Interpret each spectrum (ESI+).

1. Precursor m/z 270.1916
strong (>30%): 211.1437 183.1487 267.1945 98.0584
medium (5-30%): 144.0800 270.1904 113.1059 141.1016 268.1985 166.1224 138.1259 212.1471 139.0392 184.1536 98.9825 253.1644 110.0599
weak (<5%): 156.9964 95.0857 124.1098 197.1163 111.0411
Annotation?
C12H24N5O2+; most likely C12H23N5O2 as [M+H]+. No structure assigned. (p = 0.95). tR 1.6 min.
Candidates for C12H23N5O2 [M+H]+, with the chance of each: cyclo(L-Leu-Arg), CC(C)CC1NC(=O)C(CCCNC(=N)N)NC1=O 0.49 | CCC(C)C1NC(=O)C(CCCNC(=N)N)NC1=O (in silico) 0.07 | something else 0.44
Fragment ions: m/z 270.1904 precursor | m/z 253.1644 C12H21N4O2+ loss of NH3 | m/z 211.1437 C11H19N2O2+ loss of CH5N3 | m/z 183.1487 C10H19N2O+ loss of C2H5N3O | m/z 166.1224 C10H16NO+ | m/z 144.0800 C10H10N+ | m/z 141.1016 C7H13N2O+ | m/z 138.1259 C9H16N+ | m/z 124.1098 C8H14N+ | m/z 113.1059 C6H13N2+ | m/z 110.0599 C6H8NO+ | m/z 98.0584 C5H8NO+ | m/z 95.0857 C7H11+

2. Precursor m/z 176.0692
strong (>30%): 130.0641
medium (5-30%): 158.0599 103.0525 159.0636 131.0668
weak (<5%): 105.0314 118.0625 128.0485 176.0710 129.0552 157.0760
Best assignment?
C10H10NO2+; most likely C10H9NO2 as [M+H]+. No structure assigned. (p = 0.90). tR 1.6 min.
Fragment ions: m/z 176.0710 precursor | m/z 158.0599 C10H8NO+ loss of H2O | m/z 130.0641 C9H8N+ loss of CH2O2 | m/z 105.0314 C7H5O+ loss of C3H5NO | m/z 103.0525 C8H7+ loss of C2H3NO2

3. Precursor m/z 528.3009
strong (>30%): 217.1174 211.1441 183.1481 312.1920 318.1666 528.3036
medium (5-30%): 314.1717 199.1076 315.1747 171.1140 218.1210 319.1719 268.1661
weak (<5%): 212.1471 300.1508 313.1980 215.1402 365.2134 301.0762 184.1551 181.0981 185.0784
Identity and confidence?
C24H42N5O8+; most likely C24H41N5O8 as [M+H]+. No structure assigned. (p = 0.96). tR 3.3 min.
Candidates for C24H41N5O8 [M+H]+, with the chance of each: CC(C)CC(NC(=O)C1CCCN1)C(=O)NC(C(=O)N1CCCC1C(=O)NC(C(=O)O)C(C)O)C(C)O (in silico) 0.13 | CCC(C)C(NC(=O)C1CCCN1)C(=O)NC(C(=O)N1CCCC1C(=O)NC(C(=O)O)C(C)O)C(C)O (in silico) 0.05 | something else 0.82
Fragment ions: m/z 528.3036 precursor | m/z 312.1920 C15H26N3O4+ | m/z 301.0762 C10H13N4O7+ | m/z 268.1661 C18H22NO+ | m/z 217.1174 C9H17N2O4+ | m/z 215.1402 C15H19O+ | m/z 183.1481 C10H19N2O+ | m/z 171.1140 C13H15+

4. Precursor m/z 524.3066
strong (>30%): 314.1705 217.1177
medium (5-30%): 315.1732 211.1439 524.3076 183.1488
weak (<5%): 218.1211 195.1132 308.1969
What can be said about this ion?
C25H42N5O7+; most likely C25H41N5O7 as [M+H]+. No structure assigned. (p = 0.99). tR 3.8 min.
Candidates for C25H41N5O7 [M+H]+, with the chance of each: CCC(C)C(NC(=O)C1CCCN1)C(=O)N1CCCC1C(=O)N1CCCC1C(=O)NC(C(=O)O)C(C)O (in silico) 0.16 | CC(C)CC(NC(=O)C1CCCN1)C(=O)N1CCCC1C(=O)N1CCCC1C(=O)NC(C(=O)O)C(C)O (in silico) 0.08 | something else 0.76
Fragment ions: m/z 524.3076 precursor | m/z 217.1177 C9H17N2O4+ | m/z 183.1488 C10H19N2O+

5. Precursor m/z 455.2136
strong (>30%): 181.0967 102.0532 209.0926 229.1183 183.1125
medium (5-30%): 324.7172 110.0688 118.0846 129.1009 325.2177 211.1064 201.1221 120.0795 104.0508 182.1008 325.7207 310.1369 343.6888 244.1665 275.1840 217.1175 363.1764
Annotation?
Ion formula C20H31N4O8+; adduct and structure open. (p = 0.93). tR 3.8 min.
Fragment ions: m/z 325.2177 C16H29N4O3+ | m/z 310.1369 C14H20N3O5+ | m/z 244.1665 C16H22NO+ | m/z 217.1175 C9H17N2O4+ | m/z 211.1064 C10H15N2O3+ | m/z 201.1221 C9H17N2O3+ | m/z 183.1125 C9H15N2O2+ | m/z 181.0967 C9H13N2O2+ | m/z 129.1009 C6H13N2O+ | m/z 120.0795 C8H10N+ | m/z 118.0846 C5H12NO2+ | m/z 110.0688 C5H8N3+ | m/z 102.0532 C4H8NO2+

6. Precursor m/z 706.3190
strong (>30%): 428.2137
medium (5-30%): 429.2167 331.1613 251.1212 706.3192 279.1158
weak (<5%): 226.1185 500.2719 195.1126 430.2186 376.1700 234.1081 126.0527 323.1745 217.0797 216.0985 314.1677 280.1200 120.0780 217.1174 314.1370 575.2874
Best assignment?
C32H48N7O9S+; most likely C32H47N7O9S as [M+H]+. No structure assigned. (p = 0.97). tR 4.0 min.
Candidates for C32H47N7O9S [M+H]+, with the chance of each: CSCCC(N)C(=O)NC(Cc1ccccc1)C(=O)N1CCCC1C(=O)N1CCCC1C(=O)NC(CCC(N)=O)C(=O)NC(CO)C(=O)O (in silico) 0.21 | something else 0.79

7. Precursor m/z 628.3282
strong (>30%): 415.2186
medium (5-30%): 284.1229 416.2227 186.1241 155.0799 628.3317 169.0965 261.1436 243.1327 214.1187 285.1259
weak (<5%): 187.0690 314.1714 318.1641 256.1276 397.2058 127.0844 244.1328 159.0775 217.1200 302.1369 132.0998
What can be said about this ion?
C27H46N7O10+; most likely C27H45N7O10 as [M+H]+. No structure assigned. (p = 0.98). tR 4.2 min.
Candidates for C27H45N7O10 [M+H]+, with the chance of each: CCC(C)C(NC(=O)C(CCC(=O)O)NC(=O)CNC(=O)C1CCCN1C(=O)C(NC(=O)C(N)CC(N)=O)C(C)C)C(=O)O (in silico) 0.08 | CC(C)CC(NC(=O)C(CCC(=O)O)NC(=O)CNC(=O)C1CCCN1C(=O)C(NC(=O)C(N)CC(N)=O)C(C)C)C(=O)O (in silico) 0.03 | something else 0.89
Fragment ions: m/z 186.1241 C13H16N+ | m/z 169.0965 C8H13N2O2+ | m/z 155.0799 C7H11N2O2+

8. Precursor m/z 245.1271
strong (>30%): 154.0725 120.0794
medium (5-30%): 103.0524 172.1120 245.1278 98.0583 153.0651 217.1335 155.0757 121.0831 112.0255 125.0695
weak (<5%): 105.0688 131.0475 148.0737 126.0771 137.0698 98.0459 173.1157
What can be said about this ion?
Ion formula C14H17N2O2+; adduct and structure open. (p = 1.00). tR 4.4 min.
Fragment ions: m/z 245.1278 precursor | m/z 217.1335 C13H17N2O+ loss of CO | m/z 172.1120 C12H14N+ loss of C2H3NO2 | m/z 153.0651 C7H9N2O2+ loss of C7H8 | m/z 131.0475 C9H7O+ | m/z 125.0695 C6H9N2O+ | m/z 120.0794 C8H10N+ | m/z 105.0688 C8H9+ | m/z 103.0524 C8H7+ | m/z 98.0583 C5H8NO+

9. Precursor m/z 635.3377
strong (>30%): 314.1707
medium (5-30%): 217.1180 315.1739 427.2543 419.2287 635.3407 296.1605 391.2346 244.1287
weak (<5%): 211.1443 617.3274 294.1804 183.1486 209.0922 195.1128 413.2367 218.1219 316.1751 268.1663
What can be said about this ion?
C30H47N6O9+; most likely C30H46N6O9 as [M+H]+. No structure assigned. Likely class: Polypeptides. (p = 0.91). tR 4.5 min.
Candidates for C30H46N6O9 [M+H]+, with the chance of each: CC(C)CC(NC(=O)C1CCCN1C(=O)C1CCC(=O)N1)C(=O)N1CCCC1C(=O)N1CCCC1C(=O)NC(C(=O)O)C(C)O (in silico) 0.13 | CCC(C)C(NC(=O)C1CCCN1C(=O)C1CCC(=O)N1)C(=O)N1CCCC1C(=O)N1CCCC1C(=O)NC(C(=O)O)C(C)O (in silico) 0.03 | something else 0.84
Fragment ions: m/z 635.3407 precursor | m/z 419.2287 C21H31N4O5+

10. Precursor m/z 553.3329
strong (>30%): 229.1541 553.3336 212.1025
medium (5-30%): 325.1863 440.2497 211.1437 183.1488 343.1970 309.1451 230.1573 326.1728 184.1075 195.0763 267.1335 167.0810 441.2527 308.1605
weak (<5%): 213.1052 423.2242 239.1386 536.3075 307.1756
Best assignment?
C26H45N6O7+; most likely C26H44N6O7 as [M+H]+. No structure assigned. (p = 1.00). tR 4.6 min.
Fragment ions: m/z 553.3336 precursor | m/z 325.1863 C15H25N4O4+ | m/z 309.1451 C15H21N2O5+ | m/z 308.1605 C15H22N3O4+ | m/z 195.0763 C9H11N2O3+ | m/z 183.1488 C10H19N2O+ | m/z 167.0810 C8H11N2O2+

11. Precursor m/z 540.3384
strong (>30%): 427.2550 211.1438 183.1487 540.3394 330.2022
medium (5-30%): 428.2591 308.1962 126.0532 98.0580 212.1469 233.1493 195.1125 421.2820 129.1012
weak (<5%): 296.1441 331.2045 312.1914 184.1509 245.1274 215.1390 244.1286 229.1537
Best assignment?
C26H46N5O7+; most likely C26H45N5O7 as [M+H]+. No structure assigned. (p = 0.96). tR 4.6 min.
Candidates for C26H45N5O7 [M+H]+, with the chance of each: CCC(C)C(N)C(=O)N1CCCC1C(=O)N1CCCC1C(=O)NC(CC(C)C)C(=O)NC(C(=O)O)C(C)O 0.46 | CCC(C)C(N)C(=O)N1CCCC1C(=O)N1CCCC1C(=O)NC(C(=O)NC(C(=O)O)C(C)O)C(C)CC (in silico) 0.04 | CC(C)CC(N)C(=O)N1CCCC1C(=O)N1CCCC1C(=O)NC(CC(C)C)C(=O)NC(C(=O)O)C(C)O (in silico) 0.03 | something else 0.47
Fragment ions: m/z 540.3394 precursor | m/z 312.1914 C15H26N3O4+ | m/z 308.1962 C16H26N3O3+ | m/z 195.1125 C10H15N2O2+ | m/z 183.1487 C10H19N2O+ | m/z 129.1012 C6H13N2O+ | m/z 126.0532 C6H8NO2+ | m/z 98.0580 C5H8NO+

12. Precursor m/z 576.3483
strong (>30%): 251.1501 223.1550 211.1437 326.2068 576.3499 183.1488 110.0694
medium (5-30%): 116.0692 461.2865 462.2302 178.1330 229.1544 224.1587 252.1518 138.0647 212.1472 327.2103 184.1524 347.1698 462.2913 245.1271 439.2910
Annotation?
C28H46N7O6+; most likely C28H45N7O6 as [M+H]+. No structure assigned. Likely class: Polypeptides. (p = 0.99). tR 4.6 min.
Candidates for C28H45N7O6 [M+H]+, with the chance of each: CC(C)CC(NC(=O)C1CCCN1C(=O)C(CC(C)C)NC(=O)C(N)Cc1cnc[nH]1)C(=O)N1CCCC1C(=O)O 0.13 | CCC(C)C(NC(=O)C1CCCN1C(=O)C(NC(=O)C(N)Cc1cnc[nH]1)C(C)CC)C(=O)N1CCCC1C(=O)O (in silico) 0.04 | CCC(C)C(NC(=O)C(N)Cc1cnc[nH]1)C(=O)N1CCCC1C(=O)NC(CC(C)C)C(=O)N1CCCC1C(=O)O (in silico) 0.03 | something else 0.80
Fragment ions: m/z 576.3499 precursor | m/z 462.2302 C22H32N5O6+ | m/z 347.1698 C17H23N4O4+ | m/z 245.1271 C14H17N2O2+ | m/z 183.1488 C10H19N2O+ | m/z 178.1330 C10H16N3+ | m/z 138.0647 C6H8N3O+ | m/z 116.0692 C5H10NO2+ | m/z 110.0694 C5H8N3+

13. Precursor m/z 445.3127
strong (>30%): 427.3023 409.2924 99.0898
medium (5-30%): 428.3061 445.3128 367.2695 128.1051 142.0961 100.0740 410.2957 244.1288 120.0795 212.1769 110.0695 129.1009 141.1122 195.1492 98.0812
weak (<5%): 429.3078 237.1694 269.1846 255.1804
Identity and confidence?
Ion formula C20H41N6O5+; adduct and structure open. Another ion of the same compound would help confirm this. (p = 0.94). tR 4.8 min.
Fragment ions: m/z 445.3128 precursor | m/z 427.3023 C20H39N6O4+ loss of H2O | m/z 409.2924 C20H37N6O3+ loss of 2 H2O | m/z 367.2695 C19H35N4O3+ loss of CH6N2O2 | m/z 195.1492 C11H19N2O+ | m/z 142.0961 C6H12N3O+ | m/z 141.1122 C6H13N4+ | m/z 129.1009 C6H13N2O+ | m/z 128.1051 C7H14NO+ | m/z 120.0795 C8H10N+ | m/z 110.0695 C5H8N3+ | m/z 100.0740 C5H10NO+ | m/z 99.0898 C5H11N2+

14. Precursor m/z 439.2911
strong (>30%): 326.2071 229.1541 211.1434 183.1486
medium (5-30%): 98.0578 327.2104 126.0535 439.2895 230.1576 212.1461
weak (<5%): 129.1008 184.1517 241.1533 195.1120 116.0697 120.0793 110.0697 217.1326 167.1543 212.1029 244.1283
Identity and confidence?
C22H39N4O5+; most likely C22H38N4O5 as [M+H]+. No structure assigned. Likely class: Polypeptides. (p = 0.98). tR 4.8 min.
Candidates for C22H38N4O5 [M+H]+, with the chance of each: CC(C)CC(N)C(=O)N1CCCC1C(=O)N1CCCC1C(=O)NC(CC(C)C)C(=O)O 0.09 | CCC(C)C(N)C(=O)N1CCCC1C(=O)N1CCCC1C(=O)NC(CC(C)C)C(=O)O (in silico) 0.07 | CCC(C)C(NC(=O)C1CCCN1C(=O)C1CCCN1C(=O)C(N)CC(C)C)C(=O)O (in silico) 0.04 | CCC(C)C(N)C(=O)N1CCCC1C(=O)N1CCCC1C(=O)NC(C(=O)O)C(C)CC (in silico) 0.04 | something else 0.76
Fragment ions: m/z 439.2895 precursor | m/z 211.1434 C11H19N2O2+ | m/z 183.1486 C10H19N2O+ | m/z 126.0535 C6H8NO2+

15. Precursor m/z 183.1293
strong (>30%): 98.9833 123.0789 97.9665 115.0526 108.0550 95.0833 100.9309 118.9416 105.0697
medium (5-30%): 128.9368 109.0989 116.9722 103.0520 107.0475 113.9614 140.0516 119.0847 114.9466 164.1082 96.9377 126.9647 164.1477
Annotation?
No confident match or formula. tR 5.2 min.

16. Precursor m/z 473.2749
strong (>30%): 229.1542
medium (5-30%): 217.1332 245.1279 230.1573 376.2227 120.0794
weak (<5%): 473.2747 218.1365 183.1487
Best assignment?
C25H37N4O5+; most likely C25H36N4O5 as [M+H]+. No structure assigned. Likely class: Polypeptides. (p = 1.00). tR 5.3 min.
Candidates for C25H36N4O5 [M+H]+, with the chance of each: CCC(C)C(NC(=O)C1CCCN1C(=O)C(Cc1ccccc1)NC(=O)C1CCCN1)C(=O)O (in silico) 0.19 | CC(C)CC(NC(=O)C1CCCN1C(=O)C(Cc1ccccc1)NC(=O)C1CCCN1)C(=O)O (in silico) 0.03 | something else 0.78
Fragment ions: m/z 473.2747 precursor | m/z 217.1332 C13H17N2O+ | m/z 120.0794 C8H10N+

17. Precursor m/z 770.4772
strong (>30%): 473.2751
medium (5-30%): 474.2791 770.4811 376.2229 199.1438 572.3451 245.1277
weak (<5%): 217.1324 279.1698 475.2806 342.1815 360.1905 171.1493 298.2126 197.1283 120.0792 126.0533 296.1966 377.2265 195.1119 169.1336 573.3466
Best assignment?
C40H64N7O8+; most likely C40H63N7O8 as [M+H]+. No structure assigned. (p = 0.96). tR 6.4 min.
Candidates for C40H63N7O8 [M+H]+, with the chance of each: CC(C)CC(NC(=O)C(Cc1ccccc1)NC(=O)C1CCCN1C(=O)C1CCCN1C(=O)C(NC(=O)C(NC(=O)C(N)C(C)C)C(C)C)C(C)C)C(=O)O (in silico) 0.15 | something else 0.85
Fragment ions: m/z 770.4811 precursor | m/z 217.1324 C13H17N2O+ | m/z 199.1438 C10H19N2O2+

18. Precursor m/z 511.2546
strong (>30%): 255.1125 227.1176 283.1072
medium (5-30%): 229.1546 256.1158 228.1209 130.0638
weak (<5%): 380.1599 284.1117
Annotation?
C27H35N4O6+; most likely C27H34N4O6 as [M+H]+. No structure assigned. (p = 0.96). tR 6.5 min.
Fragment ions: m/z 283.1072 C16H15N2O3+ | m/z 227.1176 C14H15N2O+ | m/z 130.0638 C9H8N+

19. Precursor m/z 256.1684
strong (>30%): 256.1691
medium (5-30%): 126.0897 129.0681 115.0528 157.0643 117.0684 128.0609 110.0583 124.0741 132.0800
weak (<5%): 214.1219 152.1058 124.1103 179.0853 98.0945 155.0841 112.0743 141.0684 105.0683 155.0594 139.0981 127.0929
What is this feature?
Ion formula C17H22NO+; adduct and structure open. (p = 1.00). tR 7.3 min.
Fragment ions: m/z 256.1691 precursor | m/z 214.1219 C14H16NO+ loss of C3H6 | m/z 179.0853 C14H11+ loss of C3H11NO | m/z 157.0643 C11H9O+ loss of C6H13N | m/z 155.0841 C12H11+ | m/z 152.1058 C9H14NO+ | m/z 141.0684 C11H9+ | m/z 132.0800 C9H10N+ | m/z 129.0681 C10H9+ | m/z 126.0897 C7H12NO+ | m/z 124.1103 C8H14N+ | m/z 124.0741 C7H10NO+ | m/z 117.0684 C9H9+ | m/z 115.0528 C9H7+ | m/z 112.0743 C6H10NO+ | m/z 110.0583 C6H8NO+ | m/z 105.0683 C8H9+ | m/z 98.0945 C6H12N+

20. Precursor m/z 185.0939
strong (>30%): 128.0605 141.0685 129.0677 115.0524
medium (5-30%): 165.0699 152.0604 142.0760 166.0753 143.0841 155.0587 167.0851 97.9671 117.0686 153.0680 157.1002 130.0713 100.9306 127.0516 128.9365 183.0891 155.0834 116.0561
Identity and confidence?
Ion formula probably C13H13O+. (p = 0.76). tR 7.4 min.
Fragment ions: m/z 167.0851 C13H11+ loss of H2O | m/z 157.1002 C12H13+ loss of CO | m/z 155.0834 C12H11+ loss of CH2O | m/z 153.0680 C12H9+ loss of CH4O | m/z 143.0841 C11H11+ loss of C2H2O | m/z 141.0685 C11H9+ loss of C2H4O | m/z 129.0677 C10H9+ loss of C3H4O | m/z 127.0516 C10H7+ loss of C3H6O | m/z 117.0686 C9H9+ loss of C4H4O | m/z 115.0524 C9H7+ loss of C4H6O

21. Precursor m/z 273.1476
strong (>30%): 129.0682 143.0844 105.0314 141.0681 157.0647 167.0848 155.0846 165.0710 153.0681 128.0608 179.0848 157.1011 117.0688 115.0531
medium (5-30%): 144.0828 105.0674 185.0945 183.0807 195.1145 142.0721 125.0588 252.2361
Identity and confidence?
Ion formula C17H21O3+; adduct and structure open. (p = 1.00). tR 7.4 min.
Fragment ions: m/z 195.1145 C15H15+ loss of C2H6O3 | m/z 185.0945 C13H13O+ loss of C4H8O2 | m/z 183.0807 C13H11O+ loss of C4H10O2 | m/z 179.0848 C14H11+ loss of C3H10O3 | m/z 167.0848 C13H11+ | m/z 157.1011 C12H13+ | m/z 157.0647 C11H9O+ | m/z 155.0846 C12H11+ | m/z 153.0681 C12H9+ | m/z 143.0844 C11H11+ | m/z 141.0681 C11H9+ | m/z 129.0682 C10H9+ | m/z 125.0588 C7H9O2+ | m/z 117.0688 C9H9+ | m/z 115.0531 C9H7+ | m/z 105.0674 C8H9+ | m/z 105.0314 C7H5O+

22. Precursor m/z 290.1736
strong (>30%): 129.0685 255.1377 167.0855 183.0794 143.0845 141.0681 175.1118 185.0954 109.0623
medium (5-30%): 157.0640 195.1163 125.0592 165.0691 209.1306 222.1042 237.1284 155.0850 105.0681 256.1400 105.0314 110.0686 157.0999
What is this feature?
C17H24NO3+; most likely C17H20O3 as [M+NH4]+. No structure assigned. (p = 0.97). tR 7.4 min.
Fragment ions: m/z 255.1377 C17H19O2+ loss of H2O + NH3 | m/z 209.1306 C16H17+ loss of CH7NO3 | m/z 195.1163 C15H15+ loss of C2H9NO3 | m/z 185.0954 C13H13O+ | m/z 175.1118 C12H15O+ | m/z 157.0999 C12H13+ | m/z 157.0640 C11H9O+ | m/z 155.0850 C12H11+ | m/z 143.0845 C11H11+ | m/z 141.0681 C11H9+ | m/z 129.0685 C10H9+ | m/z 125.0592 C7H9O2+ | m/z 109.0623 C7H9O+ | m/z 105.0681 C8H9+ | m/z 105.0314 C7H5O+

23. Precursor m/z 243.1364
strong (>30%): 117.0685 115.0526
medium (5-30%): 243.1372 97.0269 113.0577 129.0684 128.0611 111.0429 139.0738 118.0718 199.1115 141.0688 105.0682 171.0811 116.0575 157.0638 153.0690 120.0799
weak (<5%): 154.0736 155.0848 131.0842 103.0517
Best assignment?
Ion formula C16H19O2+; adduct and structure open. (p = 0.99). tR 7.5 min.
Fragment ions: m/z 243.1372 precursor | m/z 199.1115 C14H15O+ loss of C2H4O | m/z 157.0638 C11H9O+ loss of C5H10O | m/z 155.0848 C12H11+ loss of C4H8O2 | m/z 153.0690 C12H9+ loss of C4H10O2 | m/z 141.0688 C11H9+ | m/z 139.0738 C8H11O2+ | m/z 131.0842 C10H11+ | m/z 129.0684 C10H9+ | m/z 117.0685 C9H9+ | m/z 115.0526 C9H7+ | m/z 113.0577 C6H9O2+ | m/z 111.0429 C6H7O2+ | m/z 105.0682 C8H9+ | m/z 103.0517 C8H7+ | m/z 97.0269 C5H5O2+

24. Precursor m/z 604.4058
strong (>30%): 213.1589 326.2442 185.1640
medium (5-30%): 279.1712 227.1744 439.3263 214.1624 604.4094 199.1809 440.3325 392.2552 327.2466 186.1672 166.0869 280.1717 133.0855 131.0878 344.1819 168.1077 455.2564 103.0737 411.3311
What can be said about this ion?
C32H54N5O6+; most likely C32H53N5O6 as [M+H]+. No structure assigned. (p = 0.98). tR 7.6 min.
Fragment ions: m/z 279.1712 C20H23O+ | m/z 227.1744 C12H23N2O2+ | m/z 213.1589 C11H21N2O2+ | m/z 199.1809 C11H23N2O+ | m/z 185.1640 C10H21N2O+ | m/z 103.0737 C5H11O2+

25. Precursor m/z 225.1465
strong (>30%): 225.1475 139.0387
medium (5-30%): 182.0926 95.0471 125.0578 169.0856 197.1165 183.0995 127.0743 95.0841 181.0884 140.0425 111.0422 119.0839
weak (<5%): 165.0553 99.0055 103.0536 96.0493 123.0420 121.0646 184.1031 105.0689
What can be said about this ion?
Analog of Photopyrone B (CC(C)CCCCc1c(O)cc(CC(C)C)oc1=O); mass difference -42.0470, -C3H6. Likely C13H20O3, observed as [M+H]+. The scaffold is a hypothesis. tR 7.7 min.
Fragment ions: m/z 225.1475 precursor | m/z 197.1165 C11H17O3+ loss of C2H4 | m/z 183.0995 C10H15O3+ loss of C3H6 | m/z 169.0856 C9H13O3+ loss of C4H8 | m/z 139.0387 C7H7O3+ loss of C6H14 | m/z 127.0743 C7H11O2+ loss of C6H10O | m/z 125.0578 C7H9O2+ | m/z 123.0420 C7H7O2+ | m/z 119.0839 C9H11+ | m/z 111.0422 C6H7O2+ | m/z 105.0689 C8H9+ | m/z 99.0055 C4H3O3+ | m/z 95.0841 C7H11+ | m/z 95.0471 C6H7O+

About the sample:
Sample origin: Photorhabdus
Instrument: impact
Preparation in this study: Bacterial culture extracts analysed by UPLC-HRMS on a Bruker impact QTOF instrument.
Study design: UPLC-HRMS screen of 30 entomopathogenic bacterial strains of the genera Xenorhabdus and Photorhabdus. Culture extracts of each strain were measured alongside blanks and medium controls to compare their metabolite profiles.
Dataset: Xenorhabdus Photorhabdus GoetheUni
Repository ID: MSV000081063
